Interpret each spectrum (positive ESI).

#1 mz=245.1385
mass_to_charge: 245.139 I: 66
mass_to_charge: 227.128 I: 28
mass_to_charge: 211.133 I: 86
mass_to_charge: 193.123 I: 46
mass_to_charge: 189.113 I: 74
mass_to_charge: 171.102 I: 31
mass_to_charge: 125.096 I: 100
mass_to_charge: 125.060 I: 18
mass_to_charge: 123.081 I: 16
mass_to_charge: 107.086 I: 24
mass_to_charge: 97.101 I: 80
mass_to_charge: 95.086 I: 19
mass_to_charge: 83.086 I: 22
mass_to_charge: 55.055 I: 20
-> Ion C12H21O5+; neutral C12H20O5, RDBE 3; structure open. It comes off at 171 s.
Peak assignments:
- 55.055 C4H7+
- 83.086 C6H11+
- 95.086 C7H11+
- 97.101 C7H13+
- 107.086 C8H11+
- 123.081 C8H11O+
- 125.060 C7H9O2+
- 125.096 C8H13O+
- 171.102 C9H15O3+
- 189.113 C9H17O4+
- 227.128 C12H19O4+
- 245.139 precursor

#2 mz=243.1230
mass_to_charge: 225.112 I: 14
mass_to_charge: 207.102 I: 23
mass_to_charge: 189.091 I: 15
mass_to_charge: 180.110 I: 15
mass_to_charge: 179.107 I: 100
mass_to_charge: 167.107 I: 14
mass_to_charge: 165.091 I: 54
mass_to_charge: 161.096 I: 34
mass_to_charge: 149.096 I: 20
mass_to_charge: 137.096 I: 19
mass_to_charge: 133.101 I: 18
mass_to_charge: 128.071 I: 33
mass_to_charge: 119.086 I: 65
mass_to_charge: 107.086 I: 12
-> Ion C12H19O5+, likely [M+H]+ of C12H18O5; structure open. Confidence 0.94. It comes off at 161 s.
Peak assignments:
- 107.086 C8H11+
- 119.086 C9H11+
- 133.101 C10H13+
- 137.096 C9H13O+
- 149.096 C10H13O+
- 161.096 C11H13O+
- 165.091 C10H13O2+
- 167.107 C10H15O2+
- 179.107 C11H15O2+
- 189.091 C12H13O2+
- 207.102 C12H15O3+
- 225.112 C12H17O4+

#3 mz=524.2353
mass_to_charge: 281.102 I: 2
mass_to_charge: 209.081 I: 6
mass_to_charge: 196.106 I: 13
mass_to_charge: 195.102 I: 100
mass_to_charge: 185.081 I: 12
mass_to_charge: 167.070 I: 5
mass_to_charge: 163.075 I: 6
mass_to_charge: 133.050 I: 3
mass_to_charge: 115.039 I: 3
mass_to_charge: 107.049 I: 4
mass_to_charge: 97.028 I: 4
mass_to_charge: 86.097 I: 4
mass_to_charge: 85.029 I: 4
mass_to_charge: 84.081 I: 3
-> Ion C22H38NO13+, likely [M+NH4]+ of C22H34O13; structure open. Confidence 0.98. It comes off at 136 s.
Peak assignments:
- 85.029 C4H5O2+
- 97.028 C5H5O2+
- 163.075 C10H11O2+
- 167.070 C9H11O3+
- 185.081 C9H13O4+
- 195.102 C11H15O3+
- 209.081 C11H13O4+

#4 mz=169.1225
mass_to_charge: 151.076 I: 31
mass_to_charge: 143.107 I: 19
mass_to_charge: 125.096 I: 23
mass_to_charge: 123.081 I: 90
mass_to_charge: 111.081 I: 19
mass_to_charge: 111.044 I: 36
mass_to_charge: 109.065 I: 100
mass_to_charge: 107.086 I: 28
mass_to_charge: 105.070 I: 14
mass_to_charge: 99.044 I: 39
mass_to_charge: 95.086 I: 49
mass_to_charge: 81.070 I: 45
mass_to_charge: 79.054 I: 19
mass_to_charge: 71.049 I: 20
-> The ion is C10H17O2+. Confidence 1.00. It comes off at 135 s.
Peak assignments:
- 71.049 C4H7O+
- 79.054 C6H7+
- 81.070 C6H9+
- 95.086 C7H11+
- 99.044 C5H7O2+
- 105.070 C8H9+
- 107.086 C8H11+
- 109.065 C7H9O+
- 111.044 C6H7O2+
- 111.081 C7H11O+
- 123.081 C8H11O+
- 125.096 C8H13O+
- 143.107 C8H15O2+

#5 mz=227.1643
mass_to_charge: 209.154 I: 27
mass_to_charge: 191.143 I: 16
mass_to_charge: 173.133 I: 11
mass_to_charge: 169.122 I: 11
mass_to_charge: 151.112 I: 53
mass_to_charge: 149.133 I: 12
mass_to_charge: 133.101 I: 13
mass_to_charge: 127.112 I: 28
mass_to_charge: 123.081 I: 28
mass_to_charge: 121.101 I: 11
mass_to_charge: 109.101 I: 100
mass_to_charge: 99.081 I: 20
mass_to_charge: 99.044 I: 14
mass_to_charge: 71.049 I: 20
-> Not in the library, but it fragments like 7-methylidene-10-oxo-4-propan-2-ylundec-5-enoic acid (C=C(C=CC(CCC(=O)O)C(C)C)CCC(C)=O) offset by -26.0157 = -C2H2. Likely C13H22O3, observed as [M+H]+. The scaffold is a hypothesis. It comes off at 170 s.
Peak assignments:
- 71.049 C4H7O+
- 99.044 C5H7O2+
- 109.101 C8H13+
- 121.101 C9H13+
- 123.081 C8H11O+
- 127.112 C8H15O+
- 133.101 C10H13+
- 149.133 C11H17+
- 151.112 C10H15O+
- 169.122 C10H17O2+
- 173.133 C13H17+
- 191.143 C13H19O+
- 209.154 C13H21O2+

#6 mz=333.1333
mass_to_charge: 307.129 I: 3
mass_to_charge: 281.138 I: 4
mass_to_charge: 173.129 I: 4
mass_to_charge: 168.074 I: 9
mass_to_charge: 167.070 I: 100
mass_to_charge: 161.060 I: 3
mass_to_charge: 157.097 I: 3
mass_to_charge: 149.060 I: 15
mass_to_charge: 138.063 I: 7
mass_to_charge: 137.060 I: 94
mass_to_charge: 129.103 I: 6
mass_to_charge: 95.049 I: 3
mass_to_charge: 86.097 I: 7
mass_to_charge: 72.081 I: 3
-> The ion is C18H21O6+. Confidence 1.00. It comes off at 132 s.
Peak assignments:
- 137.060 C8H9O2+
- 149.060 C9H9O2+
- 167.070 C9H11O3+

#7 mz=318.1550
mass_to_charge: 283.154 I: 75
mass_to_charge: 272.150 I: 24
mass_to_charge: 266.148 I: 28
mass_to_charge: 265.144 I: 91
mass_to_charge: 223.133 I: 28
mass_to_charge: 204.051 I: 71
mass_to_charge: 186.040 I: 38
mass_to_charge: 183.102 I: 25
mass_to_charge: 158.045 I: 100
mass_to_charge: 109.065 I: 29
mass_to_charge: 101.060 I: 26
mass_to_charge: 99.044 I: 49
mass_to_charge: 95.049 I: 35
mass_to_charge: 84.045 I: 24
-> The ion is C14H24NO7+. Confidence 0.97. It comes off at 147 s.
Peak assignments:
- 84.045 C4H6NO+
- 95.049 C6H7O+
- 99.044 C5H7O2+
- 101.060 C5H9O2+
- 109.065 C7H9O+
- 158.045 C6H8NO4+
- 183.102 C10H15O3+
- 186.040 C7H8NO5+
- 204.051 C7H10NO6+
- 223.133 C13H19O3+
- 272.150 C13H22NO5+

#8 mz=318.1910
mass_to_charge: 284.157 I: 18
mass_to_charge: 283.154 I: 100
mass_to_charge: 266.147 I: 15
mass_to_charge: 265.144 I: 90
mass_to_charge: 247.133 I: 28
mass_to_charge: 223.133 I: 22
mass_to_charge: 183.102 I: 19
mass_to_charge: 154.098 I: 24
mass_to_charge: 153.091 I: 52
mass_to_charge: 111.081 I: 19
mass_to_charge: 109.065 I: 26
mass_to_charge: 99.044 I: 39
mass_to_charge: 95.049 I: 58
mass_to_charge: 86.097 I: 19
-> Ion C15H28NO6+, likely [M+NH4]+ of C15H24O6; structure open. Confidence 0.96. It comes off at 151 s.
Peak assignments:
- 95.049 C6H7O+
- 99.044 C5H7O2+
- 109.065 C7H9O+
- 111.081 C7H11O+
- 153.091 C9H13O2+
- 183.102 C10H15O3+
- 223.133 C13H19O3+
- 247.133 C15H19O3+
- 265.144 C15H21O4+
- 283.154 C15H23O5+

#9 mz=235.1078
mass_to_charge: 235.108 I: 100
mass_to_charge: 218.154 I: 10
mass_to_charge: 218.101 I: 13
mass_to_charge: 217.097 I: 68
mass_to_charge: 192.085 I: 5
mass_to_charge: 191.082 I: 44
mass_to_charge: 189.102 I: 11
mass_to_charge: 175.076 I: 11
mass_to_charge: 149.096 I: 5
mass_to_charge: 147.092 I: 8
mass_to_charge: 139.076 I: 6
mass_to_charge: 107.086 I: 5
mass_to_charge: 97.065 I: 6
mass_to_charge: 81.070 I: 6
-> Ion C12H15N2O3+, likely [M+H]+ of C12H14N2O3; structure open. Confidence 0.84. It comes off at 168 s.
Peak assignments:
- 81.070 C6H9+
- 97.065 C6H9O+
- 107.086 C8H11+
- 139.076 C8H11O2+
- 147.092 C9H11N2+
- 149.096 C10H13O+
- 175.076 C11H11O2+
- 189.102 C11H13N2O+
- 191.082 C10H11N2O2+
- 217.097 C12H13N2O2+
- 235.108 precursor
Possible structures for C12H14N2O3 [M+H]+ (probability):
- 13% 4-(2-hydroxyethyl)-6,7-dimethyl-1H-quinoxaline-2,3-dione, Cc1cc2[nH]c(=O)c(=O)n(CCO)c2cc1C
- 87% something else

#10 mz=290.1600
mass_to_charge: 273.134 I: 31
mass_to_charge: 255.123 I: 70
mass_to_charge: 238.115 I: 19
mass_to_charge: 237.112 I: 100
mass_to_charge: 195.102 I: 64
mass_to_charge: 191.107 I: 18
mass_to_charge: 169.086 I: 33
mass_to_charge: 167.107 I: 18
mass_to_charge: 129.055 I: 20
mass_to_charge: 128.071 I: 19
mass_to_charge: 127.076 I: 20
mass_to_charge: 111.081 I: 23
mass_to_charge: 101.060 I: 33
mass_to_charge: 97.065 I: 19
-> The ion is C13H24NO6+. Confidence 1.00. It comes off at 160 s.
Peak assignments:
- 97.065 C6H9O+
- 101.060 C5H9O2+
- 111.081 C7H11O+
- 127.076 C7H11O2+
- 129.055 C6H9O3+
- 167.107 C10H15O2+
- 169.086 C9H13O3+
- 191.107 C12H15O2+
- 195.102 C11H15O3+
- 237.112 C13H17O4+
- 255.123 C13H19O5+
- 273.134 C13H21O6+

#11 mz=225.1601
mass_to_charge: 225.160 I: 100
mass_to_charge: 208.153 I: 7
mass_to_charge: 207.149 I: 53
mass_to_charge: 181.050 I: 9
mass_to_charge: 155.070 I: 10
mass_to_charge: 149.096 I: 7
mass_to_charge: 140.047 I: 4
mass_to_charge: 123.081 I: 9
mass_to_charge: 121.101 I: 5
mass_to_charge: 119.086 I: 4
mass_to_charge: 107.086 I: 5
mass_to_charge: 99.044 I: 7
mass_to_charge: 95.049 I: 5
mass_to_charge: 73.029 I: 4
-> Ion C12H21N2O2+, likely [M+H]+ of C12H20N2O2; structure open. Confidence 0.95. It comes off at 145 s.
Peak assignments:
- 73.029 C3H5O2+
- 95.049 C6H7O+
- 99.044 C5H7O2+
- 107.086 C8H11+
- 119.086 C9H11+
- 121.101 C9H13+
- 123.081 C8H11O+
- 149.096 C10H13O+
- 207.149 C12H19N2O+
- 225.160 precursor

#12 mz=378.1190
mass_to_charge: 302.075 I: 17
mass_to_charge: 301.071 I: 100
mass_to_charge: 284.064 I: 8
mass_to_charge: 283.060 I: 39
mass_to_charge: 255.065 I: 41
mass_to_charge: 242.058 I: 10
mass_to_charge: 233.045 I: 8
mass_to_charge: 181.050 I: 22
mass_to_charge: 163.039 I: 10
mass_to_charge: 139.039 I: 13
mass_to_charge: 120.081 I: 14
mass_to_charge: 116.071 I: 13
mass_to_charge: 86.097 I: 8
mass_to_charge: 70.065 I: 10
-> Ion C18H20NO8+, likely [M+NH4]+ of C18H16O8; structure open. Confidence 0.95. It comes off at 142 s.
Peak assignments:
- 139.039 C7H7O3+
- 163.039 C9H7O3+
- 181.050 C9H9O4+
- 233.045 C12H9O5+
- 242.058 C14H10O4+•
- 255.065 C15H11O4+
- 283.060 C16H11O5+
- 301.071 C16H13O6+

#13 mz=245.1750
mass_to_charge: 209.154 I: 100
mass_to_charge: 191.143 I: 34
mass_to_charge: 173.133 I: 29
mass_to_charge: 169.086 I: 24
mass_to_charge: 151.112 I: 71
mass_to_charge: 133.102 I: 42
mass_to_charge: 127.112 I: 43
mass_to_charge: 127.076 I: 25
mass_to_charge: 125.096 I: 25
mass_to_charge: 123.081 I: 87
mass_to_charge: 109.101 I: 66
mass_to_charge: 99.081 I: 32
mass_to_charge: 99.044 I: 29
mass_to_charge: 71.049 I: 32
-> Ion C13H25O4+, likely [M+H]+ of C13H24O4; structure open. Confidence 0.93. It comes off at 163 s.
Peak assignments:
- 71.049 C4H7O+
- 99.044 C5H7O2+
- 99.081 C6H11O+
- 109.101 C8H13+
- 123.081 C8H11O+
- 125.096 C8H13O+
- 127.076 C7H11O2+
- 127.112 C8H15O+
- 133.102 C10H13+
- 151.112 C10H15O+
- 173.133 C13H17+
- 191.143 C13H19O+
- 209.154 C13H21O2+

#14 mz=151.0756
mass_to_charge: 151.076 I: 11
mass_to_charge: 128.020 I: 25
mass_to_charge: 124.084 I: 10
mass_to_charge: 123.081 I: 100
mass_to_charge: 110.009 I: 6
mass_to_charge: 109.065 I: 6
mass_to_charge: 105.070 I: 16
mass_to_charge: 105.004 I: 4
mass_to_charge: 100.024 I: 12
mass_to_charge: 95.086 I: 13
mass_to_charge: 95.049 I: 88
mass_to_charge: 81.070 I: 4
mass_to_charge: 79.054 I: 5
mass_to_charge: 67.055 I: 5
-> The ion is C9H11O2+. Confidence 0.96. It comes off at 138 s.
Peak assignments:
- 67.055 C5H7+
- 79.054 C6H7+
- 95.049 C6H7O+
- 95.086 C7H11+
- 105.070 C8H9+
- 109.065 C7H9O+
- 123.081 C8H11O+
- 151.076 precursor

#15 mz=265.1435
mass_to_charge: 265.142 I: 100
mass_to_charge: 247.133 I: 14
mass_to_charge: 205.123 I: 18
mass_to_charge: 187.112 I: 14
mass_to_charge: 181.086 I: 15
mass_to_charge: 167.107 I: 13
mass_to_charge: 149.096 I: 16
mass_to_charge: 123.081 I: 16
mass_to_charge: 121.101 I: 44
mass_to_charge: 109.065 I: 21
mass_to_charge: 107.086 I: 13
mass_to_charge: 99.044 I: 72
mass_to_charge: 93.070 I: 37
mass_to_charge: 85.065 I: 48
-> Unassigned. It comes off at 167 s.

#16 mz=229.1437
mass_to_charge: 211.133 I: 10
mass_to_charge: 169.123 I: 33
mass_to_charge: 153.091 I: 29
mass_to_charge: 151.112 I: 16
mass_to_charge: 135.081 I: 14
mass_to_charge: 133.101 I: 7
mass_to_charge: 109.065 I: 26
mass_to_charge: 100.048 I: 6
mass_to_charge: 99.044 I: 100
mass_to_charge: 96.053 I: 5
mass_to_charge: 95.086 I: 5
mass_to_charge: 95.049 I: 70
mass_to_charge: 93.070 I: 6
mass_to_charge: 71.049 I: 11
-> Ion C12H21O4+, likely [M+H]+ of C12H20O4; structure open. Confidence 0.96. It comes off at 139 s.
Peak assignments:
- 71.049 C4H7O+
- 93.070 C7H9+
- 95.049 C6H7O+
- 95.086 C7H11+
- 99.044 C5H7O2+
- 109.065 C7H9O+
- 133.101 C10H13+
- 135.081 C9H11O+
- 151.112 C10H15O+
- 153.091 C9H13O2+
- 169.123 C10H17O2+
- 211.133 C12H19O3+

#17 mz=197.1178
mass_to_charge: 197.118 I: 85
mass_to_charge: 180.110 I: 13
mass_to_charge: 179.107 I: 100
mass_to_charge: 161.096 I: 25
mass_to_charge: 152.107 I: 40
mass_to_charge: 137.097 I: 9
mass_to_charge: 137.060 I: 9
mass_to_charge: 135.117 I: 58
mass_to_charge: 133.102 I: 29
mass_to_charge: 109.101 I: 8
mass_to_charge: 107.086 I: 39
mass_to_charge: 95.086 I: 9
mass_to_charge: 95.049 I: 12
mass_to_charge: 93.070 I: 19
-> The ion is C11H17O3+. Confidence 0.92. It comes off at 172 s.
Peak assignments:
- 93.070 C7H9+
- 95.049 C6H7O+
- 95.086 C7H11+
- 107.086 C8H11+
- 109.101 C8H13+
- 133.102 C10H13+
- 135.117 C10H15+
- 137.060 C8H9O2+
- 137.097 C9H13O+
- 161.096 C11H13O+
- 179.107 C11H15O2+
- 197.118 precursor

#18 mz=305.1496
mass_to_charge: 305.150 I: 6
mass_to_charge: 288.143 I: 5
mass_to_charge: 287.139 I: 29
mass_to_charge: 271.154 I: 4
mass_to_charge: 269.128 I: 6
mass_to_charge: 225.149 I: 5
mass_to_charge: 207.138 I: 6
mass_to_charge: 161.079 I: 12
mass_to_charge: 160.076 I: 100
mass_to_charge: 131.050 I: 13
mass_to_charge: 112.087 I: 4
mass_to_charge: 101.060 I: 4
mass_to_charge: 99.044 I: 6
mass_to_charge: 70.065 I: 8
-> Ion C16H21N2O4+, likely [M+H]+ of C16H20N2O4; structure open. Confidence 0.94. It comes off at 158 s.
Peak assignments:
- 70.065 C4H8N+
- 99.044 C5H7O2+
- 131.050 C9H7O+
- 160.076 C10H10NO+
- 207.138 C13H19O2+
- 269.128 C16H17N2O2+
- 287.139 C16H19N2O3+
- 305.150 precursor
Possible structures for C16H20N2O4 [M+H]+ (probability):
- 20% O=C(O)CCCCC(=O)NCCc1c[nH]c2ccc(O)cc12 (in silico)
- 80% something else

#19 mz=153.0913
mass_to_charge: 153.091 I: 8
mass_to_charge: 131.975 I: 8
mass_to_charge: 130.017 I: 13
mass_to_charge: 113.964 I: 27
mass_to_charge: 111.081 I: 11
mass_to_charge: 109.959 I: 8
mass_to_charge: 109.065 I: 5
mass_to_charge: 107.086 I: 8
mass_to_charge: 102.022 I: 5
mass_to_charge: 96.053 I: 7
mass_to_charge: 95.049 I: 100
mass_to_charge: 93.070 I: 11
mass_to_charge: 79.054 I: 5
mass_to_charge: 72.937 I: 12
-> Ion C9H13O2+, likely [M+H]+ of C9H12O2; structure open. Confidence 0.90. It comes off at 135 s.
Peak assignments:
- 79.054 C6H7+
- 93.070 C7H9+
- 95.049 C6H7O+
- 107.086 C8H11+
- 109.065 C7H9O+
- 111.081 C7H11O+
- 153.091 precursor

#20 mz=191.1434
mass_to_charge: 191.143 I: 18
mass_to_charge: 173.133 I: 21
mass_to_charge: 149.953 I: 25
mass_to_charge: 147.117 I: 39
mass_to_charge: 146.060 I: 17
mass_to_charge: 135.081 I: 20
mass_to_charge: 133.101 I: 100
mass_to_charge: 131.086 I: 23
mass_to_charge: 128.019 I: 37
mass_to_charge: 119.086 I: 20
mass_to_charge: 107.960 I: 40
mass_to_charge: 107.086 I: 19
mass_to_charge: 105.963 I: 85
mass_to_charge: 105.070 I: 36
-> The ion is C13H19O+. Confidence 0.98. It comes off at 157 s.
Peak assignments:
- 105.070 C8H9+
- 107.086 C8H11+
- 119.086 C9H11+
- 131.086 C10H11+
- 133.101 C10H13+
- 135.081 C9H11O+
- 147.117 C11H15+
- 173.133 C13H17+
- 191.143 precursor

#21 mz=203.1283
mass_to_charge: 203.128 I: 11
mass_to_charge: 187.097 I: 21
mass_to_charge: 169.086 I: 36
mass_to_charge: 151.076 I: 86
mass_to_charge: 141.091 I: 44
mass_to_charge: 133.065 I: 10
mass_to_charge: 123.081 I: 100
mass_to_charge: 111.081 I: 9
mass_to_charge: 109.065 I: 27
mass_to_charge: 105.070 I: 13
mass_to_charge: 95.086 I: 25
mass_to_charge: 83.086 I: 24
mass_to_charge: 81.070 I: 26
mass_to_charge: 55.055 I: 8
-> The ion is C10H19O4+. Confidence 0.98. It comes off at 134 s.
Peak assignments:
- 55.055 C4H7+
- 81.070 C6H9+
- 83.086 C6H11+
- 95.086 C7H11+
- 105.070 C8H9+
- 109.065 C7H9O+
- 111.081 C7H11O+
- 123.081 C8H11O+
- 133.065 C9H9O+
- 141.091 C8H13O2+
- 151.076 C9H11O2+
- 169.086 C9H13O3+
- 187.097 C9H15O4+
- 203.128 precursor

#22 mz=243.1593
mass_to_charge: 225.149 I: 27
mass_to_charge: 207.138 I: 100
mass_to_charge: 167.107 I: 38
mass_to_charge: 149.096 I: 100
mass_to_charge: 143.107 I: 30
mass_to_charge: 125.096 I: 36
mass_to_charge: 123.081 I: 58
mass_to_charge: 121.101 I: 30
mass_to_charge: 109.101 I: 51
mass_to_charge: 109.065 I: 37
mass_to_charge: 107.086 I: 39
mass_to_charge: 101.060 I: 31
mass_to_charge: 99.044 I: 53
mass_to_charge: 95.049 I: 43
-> Level 4: C13H23O4+. It comes off at 149 s.
Peak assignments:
- 95.049 C6H7O+
- 99.044 C5H7O2+
- 101.060 C5H9O2+
- 107.086 C8H11+
- 109.065 C7H9O+
- 109.101 C8H13+
- 121.101 C9H13+
- 123.081 C8H11O+
- 125.096 C8H13O+
- 143.107 C8H15O2+
- 149.096 C10H13O+
- 167.107 C10H15O2+
- 207.138 C13H19O2+
- 225.149 C13H21O3+

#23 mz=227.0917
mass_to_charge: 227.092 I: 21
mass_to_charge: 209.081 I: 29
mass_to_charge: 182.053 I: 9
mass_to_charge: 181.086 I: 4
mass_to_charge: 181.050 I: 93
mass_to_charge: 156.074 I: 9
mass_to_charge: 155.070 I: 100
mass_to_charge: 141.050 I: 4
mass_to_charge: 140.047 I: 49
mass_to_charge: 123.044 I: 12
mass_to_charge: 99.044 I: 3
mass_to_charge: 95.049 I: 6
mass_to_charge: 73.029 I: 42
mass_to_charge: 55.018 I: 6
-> Ion C11H15O5+, likely [M+H]+ of C11H14O5; structure open. Confidence 1.00. It comes off at 143 s.
Peak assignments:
- 55.018 C3H3O+
- 73.029 C3H5O2+
- 95.049 C6H7O+
- 123.044 C7H7O2+
- 140.047 C7H8O3+•
- 155.070 C8H11O3+
- 181.050 C9H9O4+
- 209.081 C11H13O4+
- 227.092 precursor
Possible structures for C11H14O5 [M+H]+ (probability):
- 44% COc1cc(C(=O)CCO)cc(OC)c1O
- 3% COc1cc(C(=O)CCO)cc(CO)c1O
- 53% something else

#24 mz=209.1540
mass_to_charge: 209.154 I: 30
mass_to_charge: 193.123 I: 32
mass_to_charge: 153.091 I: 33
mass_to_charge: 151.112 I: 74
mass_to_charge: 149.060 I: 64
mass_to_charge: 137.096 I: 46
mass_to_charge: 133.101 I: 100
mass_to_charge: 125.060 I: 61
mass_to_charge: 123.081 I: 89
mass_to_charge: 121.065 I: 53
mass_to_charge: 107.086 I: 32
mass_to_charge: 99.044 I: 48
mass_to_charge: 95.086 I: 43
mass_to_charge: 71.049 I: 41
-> Ion C13H21O2+, likely [M+H]+ of C13H20O2; structure open. Confidence 1.00. It comes off at 168 s.
Peak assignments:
- 71.049 C4H7O+
- 95.086 C7H11+
- 99.044 C5H7O2+
- 107.086 C8H11+
- 121.065 C8H9O+
- 123.081 C8H11O+
- 125.060 C7H9O2+
- 133.101 C10H13+
- 137.096 C9H13O+
- 151.112 C10H15O+
- 153.091 C9H13O2+
- 193.123 C12H17O2+
- 209.154 precursor
Possible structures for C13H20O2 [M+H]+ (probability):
- 8% CC(=O)C=CC12OC1(C)CCCC2(C)C
- 8% CC(=O)C=CC1C(C)=CC(O)CC1(C)C
- 3% CC(=O)C=CC1C(C)=CCC(O)C1(C)C
- 81% something else

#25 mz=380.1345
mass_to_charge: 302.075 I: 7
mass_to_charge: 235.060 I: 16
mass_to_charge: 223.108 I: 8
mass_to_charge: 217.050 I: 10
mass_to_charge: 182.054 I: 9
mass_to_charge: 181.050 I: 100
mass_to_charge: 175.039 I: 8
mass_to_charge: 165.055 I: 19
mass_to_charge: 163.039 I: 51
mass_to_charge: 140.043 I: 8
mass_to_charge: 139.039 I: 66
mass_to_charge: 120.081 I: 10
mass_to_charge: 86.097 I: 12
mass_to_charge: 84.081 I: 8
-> Ion C18H22NO8+, likely [M+NH4]+ of C18H18O8; structure open. Confidence 0.94. It comes off at 141 s.
Peak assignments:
- 139.039 C7H7O3+
- 163.039 C9H7O3+
- 165.055 C9H9O3+
- 175.039 C10H7O3+
- 181.050 C9H9O4+
- 217.050 C12H9O4+
- 235.060 C12H11O5+

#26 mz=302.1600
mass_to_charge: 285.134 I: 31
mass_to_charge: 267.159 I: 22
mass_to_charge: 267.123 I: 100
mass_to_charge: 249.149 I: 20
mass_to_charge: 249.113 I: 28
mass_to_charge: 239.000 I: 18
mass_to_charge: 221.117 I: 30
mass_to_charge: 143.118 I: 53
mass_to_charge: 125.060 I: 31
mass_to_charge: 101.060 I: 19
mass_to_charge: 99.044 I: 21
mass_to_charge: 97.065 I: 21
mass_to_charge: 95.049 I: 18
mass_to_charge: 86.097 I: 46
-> The ion is C14H24NO6+. Confidence 0.99. It comes off at 162 s.
Peak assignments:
- 95.049 C6H7O+
- 97.065 C6H9O+
- 99.044 C5H7O2+
- 101.060 C5H9O2+
- 125.060 C7H9O2+
- 221.117 C13H17O3+
- 249.113 C14H17O4+
- 267.123 C14H19O5+
- 285.134 C14H21O6+

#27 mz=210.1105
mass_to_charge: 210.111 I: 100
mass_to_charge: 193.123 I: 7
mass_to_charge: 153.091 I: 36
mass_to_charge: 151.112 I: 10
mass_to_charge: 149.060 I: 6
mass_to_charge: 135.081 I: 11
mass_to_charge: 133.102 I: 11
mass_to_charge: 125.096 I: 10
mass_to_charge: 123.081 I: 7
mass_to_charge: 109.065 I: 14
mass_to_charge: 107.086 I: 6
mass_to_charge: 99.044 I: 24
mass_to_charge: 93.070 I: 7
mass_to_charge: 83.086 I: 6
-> The ion is C9H17NNaO3+. This ion alone may not settle the call. Confidence 0.96. It comes off at 152 s.
Peak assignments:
- 83.086 C6H11+
- 93.070 C7H9+
- 99.044 C5H7O2+
- 107.086 C8H11+
- 109.065 C7H9O+
- 123.081 C8H11O+
- 125.096 C8H13O+
- 135.081 C9H11O+
- 153.091 C9H13O2+
- 210.111 precursor

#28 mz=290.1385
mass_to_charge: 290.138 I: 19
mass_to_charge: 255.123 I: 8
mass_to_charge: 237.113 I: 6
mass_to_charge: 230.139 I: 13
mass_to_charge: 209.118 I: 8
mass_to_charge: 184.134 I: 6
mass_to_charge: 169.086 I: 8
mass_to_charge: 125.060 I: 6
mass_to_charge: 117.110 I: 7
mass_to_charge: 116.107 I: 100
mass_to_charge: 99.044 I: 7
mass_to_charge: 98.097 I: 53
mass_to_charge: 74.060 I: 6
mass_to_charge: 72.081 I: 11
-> The ion is C16H20NO4+. Confidence 0.94. It comes off at 140 s.
Peak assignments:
- 72.081 C4H10N+
- 74.060 C3H8NO+
- 98.097 C6H12N+
- 99.044 C5H7O2+
- 116.107 C6H14NO+
- 125.060 C7H9O2+
- 169.086 C9H13O3+
- 209.118 C12H17O3+
- 237.113 C13H17O4+
- 290.138 precursor
Possible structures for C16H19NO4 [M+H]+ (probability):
- 11% CC(C)NCC(O)COC1=CC(=O)C(=O)c2ccccc21
- 8% CCCNCC(O)COC1=CC(=O)c2ccccc2C1=O (in silico)
- 3% CCCNCC(O)COC1=CC(=O)C(=O)c2ccccc21 (in silico)
- 78% something else

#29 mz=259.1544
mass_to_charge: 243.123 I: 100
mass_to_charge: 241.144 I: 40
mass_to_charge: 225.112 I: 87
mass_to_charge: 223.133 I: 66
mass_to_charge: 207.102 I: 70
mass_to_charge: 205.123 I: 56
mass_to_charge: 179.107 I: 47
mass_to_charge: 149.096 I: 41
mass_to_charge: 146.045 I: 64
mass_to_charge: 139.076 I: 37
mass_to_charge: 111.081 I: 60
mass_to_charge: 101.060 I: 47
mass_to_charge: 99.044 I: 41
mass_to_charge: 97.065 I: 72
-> The ion is C13H23O5+. Confidence 0.93. It comes off at 144 s.
Peak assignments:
- 97.065 C6H9O+
- 99.044 C5H7O2+
- 101.060 C5H9O2+
- 111.081 C7H11O+
- 139.076 C8H11O2+
- 149.096 C10H13O+
- 179.107 C11H15O2+
- 205.123 C13H17O2+
- 207.102 C12H15O3+
- 223.133 C13H19O3+
- 225.112 C12H17O4+
- 241.144 C13H21O4+
- 243.123 C12H19O5+

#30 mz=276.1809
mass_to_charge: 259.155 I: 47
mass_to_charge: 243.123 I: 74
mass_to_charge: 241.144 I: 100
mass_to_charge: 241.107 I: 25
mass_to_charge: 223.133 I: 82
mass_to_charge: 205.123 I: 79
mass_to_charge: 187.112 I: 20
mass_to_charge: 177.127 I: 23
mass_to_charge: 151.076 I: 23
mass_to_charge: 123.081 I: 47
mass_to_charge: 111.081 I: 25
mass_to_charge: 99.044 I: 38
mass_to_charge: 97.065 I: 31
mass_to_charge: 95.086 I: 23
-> Ion C13H26NO5+, likely [M+NH4]+ of C13H22O5; structure open. Confidence 0.97. It comes off at 148 s.
Peak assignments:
- 95.086 C7H11+
- 97.065 C6H9O+
- 99.044 C5H7O2+
- 111.081 C7H11O+
- 123.081 C8H11O+
- 151.076 C9H11O2+
- 177.127 C12H17O+
- 187.112 C13H15O+
- 205.123 C13H17O2+
- 223.133 C13H19O3+
- 241.144 C13H21O4+
- 259.155 C13H23O5+

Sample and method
Organism or sample type: Homo sapiens
Mass spectrometer: Q Exactive
Study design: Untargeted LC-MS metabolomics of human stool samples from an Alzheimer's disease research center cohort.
This injection: material: stool
Project: U19 Stanford ADRC Samples
Repository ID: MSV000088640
